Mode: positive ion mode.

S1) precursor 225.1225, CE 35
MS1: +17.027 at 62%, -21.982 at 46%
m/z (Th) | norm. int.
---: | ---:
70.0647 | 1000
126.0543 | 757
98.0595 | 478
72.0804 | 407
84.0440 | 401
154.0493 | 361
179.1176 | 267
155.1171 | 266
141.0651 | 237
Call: Likely formula C11H16N2O3 ([M+H]+, ion C11H17N2O3+). (p = 0.71). Eluted at 2.9 min.
Fragment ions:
- 70.0647 C4H8N+
- 72.0804 C4H10N+
- 84.0440 C4H6NO+
- 98.0595 C5H8NO+
- 126.0543 C6H8NO2+
- 141.0651 C6H9N2O2+
- 154.0493 C7H8NO3+
- 155.1171 C8H15N2O+
- 179.1176 C10H15N2O+

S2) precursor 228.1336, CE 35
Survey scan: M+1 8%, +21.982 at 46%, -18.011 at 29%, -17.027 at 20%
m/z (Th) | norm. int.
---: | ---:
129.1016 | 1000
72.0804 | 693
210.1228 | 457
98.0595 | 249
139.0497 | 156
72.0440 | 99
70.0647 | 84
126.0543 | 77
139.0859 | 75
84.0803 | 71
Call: Likely formula C10H17N3O3 ([M+H]+, ion C10H18N3O3+). Likely class: Carboxylic acids and derivatives. (p = 0.89). Eluted at 2.9 min.
Fragment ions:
- 70.0647 C4H8N+
- 72.0440 C3H6NO+
- 72.0804 C4H10N+
- 84.0803 C5H10N+
- 98.0595 C5H8NO+
- 126.0543 C6H8NO2+
- 129.1016 C6H13N2O+
- 139.0497 C6H7N2O2+
- 139.0859 C7H11N2O+
- 210.1228 C10H16N3O2+

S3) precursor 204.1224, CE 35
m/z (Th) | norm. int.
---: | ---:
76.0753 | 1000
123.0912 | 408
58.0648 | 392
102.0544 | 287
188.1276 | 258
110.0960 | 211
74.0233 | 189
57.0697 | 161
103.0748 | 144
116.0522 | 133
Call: Composition C9H18NO4+; not identified further. (p = 1.00). Eluted at 2.9 min.
Fragment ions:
- 57.0697 C4H9+
- 58.0648 C3H8N+
- 74.0233 C2H4NO2+
- 76.0753 C3H10NO+
- 102.0544 C4H8NO2+
- 103.0748 C5H11O2+
- 110.0960 C7H12N+

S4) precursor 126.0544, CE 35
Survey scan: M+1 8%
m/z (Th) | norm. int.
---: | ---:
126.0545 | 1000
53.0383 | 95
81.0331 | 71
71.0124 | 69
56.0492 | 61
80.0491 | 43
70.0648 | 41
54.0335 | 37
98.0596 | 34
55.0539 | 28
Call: Composition C6H8NO2+; not identified further. (p = 1.00). Eluted at 2.9 min.
Fragment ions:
- 53.0383 C4H5+
- 54.0335 C3H4N+
- 55.0539 C4H7+
- 56.0492 C3H6N+
- 70.0648 C4H8N+
- 71.0124 C3H3O2+
- 80.0491 C5H6N+
- 81.0331 C5H5O+
- 98.0596 C5H8NO+
- 126.0545 precursor

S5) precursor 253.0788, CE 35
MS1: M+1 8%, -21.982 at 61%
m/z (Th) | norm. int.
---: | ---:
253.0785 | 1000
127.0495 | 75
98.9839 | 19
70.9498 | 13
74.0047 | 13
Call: Likely formula C9H14N2O5 ([M+Na]+, ion C9H14N2NaO5+). Likely class: Carboxylic acids and derivatives. This ion alone may not settle the call. (p = 0.91). Eluted at 2.9 min.
Fragment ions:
- 127.0495 C5H7N2O2+
- 253.0785 precursor

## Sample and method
Species: Homo sapiens
Instrument: Obitrap ID-X Tribrid
Run details: method: HILIC, positive ESI, metabolomics; time: 2-10 days (fresh, pre-placement); decomposition stage: Fresh; material: tibial bone; clinical group: deceased body donor
Dataset: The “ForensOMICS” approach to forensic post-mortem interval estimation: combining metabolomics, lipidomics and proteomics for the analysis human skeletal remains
